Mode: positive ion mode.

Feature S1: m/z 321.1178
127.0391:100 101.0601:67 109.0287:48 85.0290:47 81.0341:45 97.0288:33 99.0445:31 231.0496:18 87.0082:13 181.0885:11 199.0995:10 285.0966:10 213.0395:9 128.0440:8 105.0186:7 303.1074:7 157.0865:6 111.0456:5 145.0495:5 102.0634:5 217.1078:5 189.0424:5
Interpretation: C13H21O9+; most likely C13H20O9 as [M+H]+. No structure assigned. (p = 0.81). RT = 0.8 min.
Peak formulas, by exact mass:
81.0341 C5H5O+
85.0290 C4H5O2+
87.0082 C3H3O3+
97.0288 C5H5O2+
99.0445 C5H7O2+
101.0601 C5H9O2+
105.0186 C3H5O4+
109.0287 C6H5O2+
127.0391 C6H7O3+ loss of C7H14O6
145.0495 C6H9O4+ loss of C7H12O5
157.0865 C8H13O3+ loss of C5H8O6
217.1078 C10H17O5+ loss of C3H4O4
231.0496 C9H11O7+ loss of C4H10O2
285.0966 C13H17O7+ loss of 2 H2O
303.1074 C13H19O8+ loss of H2O

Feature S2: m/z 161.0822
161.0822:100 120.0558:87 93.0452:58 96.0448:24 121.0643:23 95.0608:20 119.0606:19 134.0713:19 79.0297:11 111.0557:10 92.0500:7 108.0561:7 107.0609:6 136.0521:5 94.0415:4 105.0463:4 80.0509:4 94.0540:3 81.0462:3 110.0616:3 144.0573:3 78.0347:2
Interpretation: Composition C8H9N4+; not identified further. (p = 0.97). RT = 0.5 min.
Peak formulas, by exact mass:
79.0297 C4H3N2+ loss of C4H6N2
92.0500 C6H6N+ loss of C2H3N3
93.0452 C5H5N2+ loss of C3H4N2
95.0608 C5H7N2+ loss of C3H2N2
107.0609 C6H7N2+ loss of C2H2N2
108.0561 C5H6N3+ loss of C3H3N
119.0606 C7H7N2+ loss of CH2N2
120.0558 C6H6N3+ loss of C2H3N
121.0643 C6H7N3+•
134.0713 C7H8N3+ loss of HCN
161.0822 C8H9N4+ (precursor)

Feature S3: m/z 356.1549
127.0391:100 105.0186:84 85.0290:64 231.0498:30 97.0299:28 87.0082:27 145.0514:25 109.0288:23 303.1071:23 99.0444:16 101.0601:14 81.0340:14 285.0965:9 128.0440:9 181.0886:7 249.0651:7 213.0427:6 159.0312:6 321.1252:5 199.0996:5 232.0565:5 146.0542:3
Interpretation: C13H26NO10+; most likely C13H22O10 as [M+NH4]+. No structure assigned. (p = 1.00). RT = 0.6 min.
Peak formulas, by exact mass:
81.0340 C5H5O+
85.0290 C4H5O2+
87.0082 C3H3O3+
99.0444 C5H7O2+
101.0601 C5H9O2+
105.0186 C3H5O4+
109.0288 C6H5O2+
127.0391 C6H7O3+
285.0965 C13H17O7+ loss of H9NO3
303.1071 C13H19O8+ loss of 2 H2O + NH3

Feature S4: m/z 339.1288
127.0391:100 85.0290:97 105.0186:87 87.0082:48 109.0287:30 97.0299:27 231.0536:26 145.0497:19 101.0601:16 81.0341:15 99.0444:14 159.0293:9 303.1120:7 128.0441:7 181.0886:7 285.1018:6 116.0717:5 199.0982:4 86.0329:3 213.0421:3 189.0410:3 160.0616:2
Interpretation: C13H23O10+; most likely C13H22O10 as [M+H]+. No structure assigned. (p = 0.99). RT = 0.6 min.
Peak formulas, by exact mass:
81.0341 C5H5O+
85.0290 C4H5O2+
87.0082 C3H3O3+
99.0444 C5H7O2+
101.0601 C5H9O2+
105.0186 C3H5O4+
109.0287 C6H5O2+
127.0391 C6H7O3+
145.0497 C6H9O4+ loss of C7H14O6
159.0293 C6H7O5+ loss of C7H16O5

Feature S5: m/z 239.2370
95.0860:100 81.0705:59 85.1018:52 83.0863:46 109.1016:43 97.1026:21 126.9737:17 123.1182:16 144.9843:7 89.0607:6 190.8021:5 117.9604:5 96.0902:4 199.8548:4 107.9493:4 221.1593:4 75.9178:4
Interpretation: Composition C16H31O+; not identified further. Likely class: Fatty Acyls. (p = 1.00). RT = 0.1 min.
Peak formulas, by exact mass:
81.0705 C6H9+ loss of C10H22O
83.0863 C6H11+ loss of C10H20O
85.1018 C6H13+ loss of C10H18O
95.0860 C7H11+ loss of C9H20O
109.1016 C8H13+ loss of C8H18O

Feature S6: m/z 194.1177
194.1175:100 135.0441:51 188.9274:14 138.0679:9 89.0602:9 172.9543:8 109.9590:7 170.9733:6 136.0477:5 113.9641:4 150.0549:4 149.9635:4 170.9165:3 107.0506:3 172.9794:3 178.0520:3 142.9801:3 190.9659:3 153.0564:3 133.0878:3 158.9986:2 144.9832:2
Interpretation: Composition C11H16NO2+; not identified further. (p = 0.98). RT = 0.6 min.
Peak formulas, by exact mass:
135.0441 C8H7O2+ loss of C3H9N
138.0679 C8H10O2+•
150.0549 C8H8NO2+ loss of C3H8
194.1175 C11H16NO2+ (precursor)

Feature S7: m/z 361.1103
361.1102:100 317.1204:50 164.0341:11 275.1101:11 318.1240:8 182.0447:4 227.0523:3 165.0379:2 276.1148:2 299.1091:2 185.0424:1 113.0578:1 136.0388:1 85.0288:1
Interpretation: C13H22NaO10+; most likely C13H22O10 as [M+Na]+. No structure assigned. (p = 0.98). RT = 0.6 min.
Peak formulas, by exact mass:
275.1101 C10H20NaO7+ loss of C3H2O3
317.1204 C12H22NaO8+ loss of CO2
361.1102 C13H22NaO10+ (precursor)

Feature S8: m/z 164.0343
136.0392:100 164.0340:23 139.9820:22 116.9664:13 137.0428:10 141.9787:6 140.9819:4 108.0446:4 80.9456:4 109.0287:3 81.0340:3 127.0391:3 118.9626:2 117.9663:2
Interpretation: Composition C8H6NO3+; not identified further. (p = 0.99). RT = 0.8 min.
Structure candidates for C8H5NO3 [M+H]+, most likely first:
6-hydroxy-1,3-benzoxazole-2-carbaldehyde, O=Cc1nc2ccc(O)cc2o1 0.24
5-hydroxy-1,3-benzoxazole-2-carbaldehyde, O=Cc1nc2cc(O)ccc2o1 0.12
other 0.64
Peak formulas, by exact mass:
136.0392 C7H6NO2+ loss of CO
164.0340 C8H6NO3+ (precursor)

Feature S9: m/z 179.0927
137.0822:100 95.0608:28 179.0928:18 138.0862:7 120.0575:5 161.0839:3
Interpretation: Composition C8H11N4O+; not identified further. (p = 1.00). RT = 0.4 min.
Peak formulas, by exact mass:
95.0608 C5H7N2+ loss of C3H4N2O
137.0822 C6H9N4+ loss of C2H2O
179.0928 C8H11N4O+ (precursor)

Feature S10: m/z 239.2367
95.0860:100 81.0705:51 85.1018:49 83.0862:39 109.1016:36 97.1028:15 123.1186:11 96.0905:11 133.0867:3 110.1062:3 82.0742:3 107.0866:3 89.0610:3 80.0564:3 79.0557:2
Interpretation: Composition C16H31O+; not identified further. (p = 1.00). RT = 0.3 min.
Peak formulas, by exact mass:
81.0705 C6H9+ loss of C10H22O
83.0862 C6H11+ loss of C10H20O
85.1018 C6H13+ loss of C10H18O
95.0860 C7H11+ loss of C9H20O
109.1016 C8H13+ loss of C8H18O

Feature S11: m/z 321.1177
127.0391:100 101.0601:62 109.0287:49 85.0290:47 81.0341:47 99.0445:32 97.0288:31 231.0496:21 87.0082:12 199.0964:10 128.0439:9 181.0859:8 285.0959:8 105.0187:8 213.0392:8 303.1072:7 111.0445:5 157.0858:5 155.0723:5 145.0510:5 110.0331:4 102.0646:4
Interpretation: C13H21O9+; most likely C13H20O9 as [M+H]+. No structure assigned. (p = 0.81). RT = 0.6 min.
Peak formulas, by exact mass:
81.0341 C5H5O+
85.0290 C4H5O2+
87.0082 C3H3O3+
97.0288 C5H5O2+
99.0445 C5H7O2+
101.0601 C5H9O2+
105.0187 C3H5O4+
109.0287 C6H5O2+
111.0445 C6H7O2+
127.0391 C6H7O3+ loss of C7H14O6
145.0510 C6H9O4+ loss of C7H12O5
157.0858 C8H13O3+ loss of C5H8O6
181.0859 C10H13O3+ loss of C3H8O6
199.0964 C10H15O4+ loss of C3H6O5
231.0496 C9H11O7+ loss of C4H10O2
303.1072 C13H19O8+ loss of H2O

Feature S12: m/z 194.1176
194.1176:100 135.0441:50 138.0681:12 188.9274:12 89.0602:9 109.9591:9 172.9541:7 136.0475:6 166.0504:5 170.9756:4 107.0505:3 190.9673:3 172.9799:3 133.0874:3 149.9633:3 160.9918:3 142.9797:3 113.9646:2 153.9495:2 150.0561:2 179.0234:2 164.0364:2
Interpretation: Composition C11H16NO2+; not identified further. (p = 0.99). RT = 0.8 min.
Peak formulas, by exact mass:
135.0441 C8H7O2+ loss of C3H9N
138.0681 C8H10O2+•
194.1176 C11H16NO2+ (precursor)

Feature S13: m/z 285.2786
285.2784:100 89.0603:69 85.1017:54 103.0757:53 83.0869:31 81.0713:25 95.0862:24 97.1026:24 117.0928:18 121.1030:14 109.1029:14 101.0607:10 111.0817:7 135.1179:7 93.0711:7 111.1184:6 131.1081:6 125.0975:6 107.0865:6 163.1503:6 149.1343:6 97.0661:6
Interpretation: Composition C18H37O2+; not identified further. This ion alone may not settle the call. (p = 0.93). RT = 0.3 min.
Peak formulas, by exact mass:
85.1017 C6H13+
93.0711 C7H9+ loss of C11H28O2
95.0862 C7H11+ loss of C11H26O2
97.0661 C6H9O+ loss of C12H28O
101.0607 C5H9O2+ loss of C13H28
103.0757 C5H11O2+ loss of C13H26
107.0865 C8H11+ loss of C10H26O2
111.0817 C7H11O+ loss of C11H26O
135.1179 C10H15+ loss of C8H22O2
285.2784 C18H37O2+ (precursor)

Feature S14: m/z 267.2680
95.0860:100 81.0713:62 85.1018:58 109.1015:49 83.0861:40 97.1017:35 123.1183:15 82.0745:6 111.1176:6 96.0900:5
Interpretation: Composition C18H35O+; not identified further. Likely class: Fatty Acyls. (p = 1.00). RT = 0.2 min.
Structure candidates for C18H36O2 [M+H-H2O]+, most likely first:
stearic acid, CCCCCCCCCCCCCCCCCC(=O)O 0.10
other 0.90
Peak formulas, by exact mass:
83.0861 C6H11+ loss of C12H24O
85.1018 C6H13+ loss of C12H22O
95.0860 C7H11+ loss of C11H24O
97.1017 C7H13+ loss of C11H22O
109.1015 C8H13+ loss of C10H22O
111.1176 C8H15+ loss of C10H20O

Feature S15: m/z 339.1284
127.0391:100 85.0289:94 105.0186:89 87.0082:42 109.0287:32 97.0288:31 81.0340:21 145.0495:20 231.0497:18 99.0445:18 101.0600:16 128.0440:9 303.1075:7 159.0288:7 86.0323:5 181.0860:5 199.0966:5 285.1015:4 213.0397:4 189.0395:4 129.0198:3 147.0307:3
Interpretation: C13H23O10+; most likely C13H22O10 as [M+H]+. No structure assigned. (p = 0.99). RT = 0.7 min.
Peak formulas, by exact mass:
81.0340 C5H5O+
85.0289 C4H5O2+
87.0082 C3H3O3+
97.0288 C5H5O2+
99.0445 C5H7O2+
101.0600 C5H9O2+
105.0186 C3H5O4+
109.0287 C6H5O2+
127.0391 C6H7O3+
145.0495 C6H9O4+ loss of C7H14O6
159.0288 C6H7O5+ loss of C7H16O5
181.0860 C10H13O3+ loss of C3H10O7
199.0966 C10H15O4+ loss of C3H8O6
303.1075 C13H19O8+ loss of 2 H2O

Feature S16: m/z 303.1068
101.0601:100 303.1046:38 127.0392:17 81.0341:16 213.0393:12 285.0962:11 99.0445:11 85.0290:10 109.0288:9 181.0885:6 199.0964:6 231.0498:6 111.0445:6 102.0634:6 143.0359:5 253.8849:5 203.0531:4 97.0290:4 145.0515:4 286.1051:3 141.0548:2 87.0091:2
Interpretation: Composition C13H19O8+; not identified further. This ion alone may not settle the call. (p = 0.93). RT = 0.6 min.
Peak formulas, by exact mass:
81.0341 C5H5O+
85.0290 C4H5O2+
97.0290 C5H5O2+
99.0445 C5H7O2+
101.0601 C5H9O2+
109.0288 C6H5O2+ loss of C7H14O6
111.0445 C6H7O2+ loss of C7H12O6
127.0392 C6H7O3+ loss of C7H12O5
199.0964 C10H15O4+ loss of C3H4O4
213.0393 C9H9O6+ loss of C4H10O2
231.0498 C9H11O7+ loss of C4H8O

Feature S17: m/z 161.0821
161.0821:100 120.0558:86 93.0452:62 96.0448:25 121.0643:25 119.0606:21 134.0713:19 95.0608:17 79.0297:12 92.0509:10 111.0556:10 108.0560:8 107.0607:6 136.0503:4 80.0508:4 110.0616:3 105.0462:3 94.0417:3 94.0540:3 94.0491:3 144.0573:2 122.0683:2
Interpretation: Composition C8H9N4+; not identified further. (p = 0.97). RT = 0.4 min.
Peak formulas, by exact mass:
79.0297 C4H3N2+ loss of C4H6N2
93.0452 C5H5N2+ loss of C3H4N2
95.0608 C5H7N2+ loss of C3H2N2
107.0607 C6H7N2+ loss of C2H2N2
108.0560 C5H6N3+ loss of C3H3N
119.0606 C7H7N2+ loss of CH2N2
120.0558 C6H6N3+ loss of C2H3N
121.0643 C6H7N3+•
134.0713 C7H8N3+ loss of HCN
161.0821 C8H9N4+ (precursor)

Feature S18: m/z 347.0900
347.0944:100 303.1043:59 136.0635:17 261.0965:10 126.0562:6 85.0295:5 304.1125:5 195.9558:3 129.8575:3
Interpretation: Unassigned. RT = 0.6 min

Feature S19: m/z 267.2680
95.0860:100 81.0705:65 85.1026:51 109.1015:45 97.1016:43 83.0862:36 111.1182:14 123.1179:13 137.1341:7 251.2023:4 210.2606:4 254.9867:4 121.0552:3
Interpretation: Composition C18H35O+; not identified further. Likely class: Fatty Acyls. (p = 1.00). RT = 0.4 min.
Structure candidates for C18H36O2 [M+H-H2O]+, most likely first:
stearic acid, CCCCCCCCCCCCCCCCCC(=O)O 0.10
other 0.90
Peak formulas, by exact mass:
81.0705 C6H9+ loss of C12H26O
83.0862 C6H11+ loss of C12H24O
95.0860 C7H11+ loss of C11H24O
97.1016 C7H13+ loss of C11H22O
109.1015 C8H13+ loss of C10H22O
123.1179 C9H15+ loss of C9H20O

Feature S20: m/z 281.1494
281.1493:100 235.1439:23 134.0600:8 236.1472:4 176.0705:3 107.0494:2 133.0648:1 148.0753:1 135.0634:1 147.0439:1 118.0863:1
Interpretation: Best ion formula, uncertain: C14H21N2O4+. Likely class: Carboxylic acids and derivatives. (p = 0.90). RT = 0.6 min.
Structure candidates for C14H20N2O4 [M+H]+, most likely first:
CCC(C)C(N=Cc1c(CO)cnc(C)c1O)C(=O)O 0.17
Val-Tyr, CC(C)C(N)C(=O)NC(Cc1ccc(O)cc1)C(=O)O 0.03
other 0.80
Peak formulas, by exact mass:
107.0494 C7H7O+ loss of C7H14N2O3
133.0648 C9H9O+ loss of C5H12N2O3
134.0600 C8H8NO+ loss of C6H13NO3
148.0753 C9H10NO+ loss of C5H11NO3
176.0705 C10H10NO2+ loss of C4H11NO2
235.1439 C13H19N2O2+ loss of CH2O2
281.1493 C14H21N2O4+ (precursor)

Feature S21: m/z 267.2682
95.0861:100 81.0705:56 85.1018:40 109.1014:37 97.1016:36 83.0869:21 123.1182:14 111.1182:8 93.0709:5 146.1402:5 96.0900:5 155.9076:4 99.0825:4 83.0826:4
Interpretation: Composition C18H35O+; not identified further. (p = 1.00). RT = 0.2 min.
Structure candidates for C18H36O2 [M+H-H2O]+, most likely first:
stearic acid, CCCCCCCCCCCCCCCCCC(=O)O 0.10
other 0.90
Peak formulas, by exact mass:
81.0705 C6H9+ loss of C12H26O
85.1018 C6H13+ loss of C12H22O
93.0709 C7H9+ loss of C11H26O
95.0861 C7H11+ loss of C11H24O
97.1016 C7H13+ loss of C11H22O
109.1014 C8H13+ loss of C10H22O
123.1182 C9H15+ loss of C9H20O

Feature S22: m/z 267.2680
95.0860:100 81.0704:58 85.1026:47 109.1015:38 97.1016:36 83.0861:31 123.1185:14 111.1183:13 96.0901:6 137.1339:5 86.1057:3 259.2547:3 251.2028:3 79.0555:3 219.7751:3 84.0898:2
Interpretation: Composition C18H35O+; not identified further. Likely class: Fatty Acyls. (p = 1.00). RT = 0.3 min.
Structure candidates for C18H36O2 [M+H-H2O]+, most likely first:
stearic acid, CCCCCCCCCCCCCCCCCC(=O)O 0.10
other 0.90
Peak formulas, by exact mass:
81.0704 C6H9+ loss of C12H26O
83.0861 C6H11+ loss of C12H24O
95.0860 C7H11+ loss of C11H24O
97.1016 C7H13+ loss of C11H22O
109.1015 C8H13+ loss of C10H22O
137.1339 C10H17+ loss of C8H18O

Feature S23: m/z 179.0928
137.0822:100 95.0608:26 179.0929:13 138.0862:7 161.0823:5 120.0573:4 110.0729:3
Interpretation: Composition C8H11N4O+; not identified further. (p = 1.00). RT = 0.3 min.
Peak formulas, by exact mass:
95.0608 C5H7N2+ loss of C3H4N2O
137.0822 C6H9N4+ loss of C2H2O
161.0823 C8H9N4+ loss of H2O
179.0929 C8H11N4O+ (precursor)

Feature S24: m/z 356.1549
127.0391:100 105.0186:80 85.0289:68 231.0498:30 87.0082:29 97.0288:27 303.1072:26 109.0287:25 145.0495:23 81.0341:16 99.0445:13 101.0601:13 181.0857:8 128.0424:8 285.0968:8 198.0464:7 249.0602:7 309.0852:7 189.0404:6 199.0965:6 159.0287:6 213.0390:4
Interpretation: C13H26NO10+; most likely C13H22O10 as [M+NH4]+. No structure assigned. (p = 0.99). RT = 0.8 min.
Peak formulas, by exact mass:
81.0341 C5H5O+
85.0289 C4H5O2+
87.0082 C3H3O3+
97.0288 C5H5O2+
99.0445 C5H7O2+
101.0601 C5H9O2+
105.0186 C3H5O4+
109.0287 C6H5O2+
127.0391 C6H7O3+
145.0495 C6H9O4+
159.0287 C6H7O5+ loss of C7H19NO5
181.0857 C10H13O3+ loss of C3H13NO7
189.0404 C7H9O6+ loss of C6H17NO4
199.0965 C10H15O4+ loss of C3H11NO6
285.0968 C13H17O7+ loss of H9NO3
303.1072 C13H19O8+ loss of 2 H2O + NH3

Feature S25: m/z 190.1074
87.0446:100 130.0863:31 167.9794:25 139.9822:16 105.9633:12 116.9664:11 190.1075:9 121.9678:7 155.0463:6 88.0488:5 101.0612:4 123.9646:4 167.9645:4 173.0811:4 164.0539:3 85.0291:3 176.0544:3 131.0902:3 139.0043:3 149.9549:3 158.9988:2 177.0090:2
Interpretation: Composition C8H16NO4+; not identified further. Likely class: Carboxylic acids and derivatives. (p = 1.00). RT = 0.6 min.
Peak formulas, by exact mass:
87.0446 C4H7O2+ loss of C4H9NO2
130.0863 C6H12NO2+ loss of C2H4O2
190.1075 C8H16NO4+ (precursor)

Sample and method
Organism: Zea mays
Acquired on: Q-Exactive
Study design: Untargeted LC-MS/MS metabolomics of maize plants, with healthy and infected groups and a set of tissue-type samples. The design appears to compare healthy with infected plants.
Method: Q-Exactive LC-MS/MS
Study: 3D-Maize I
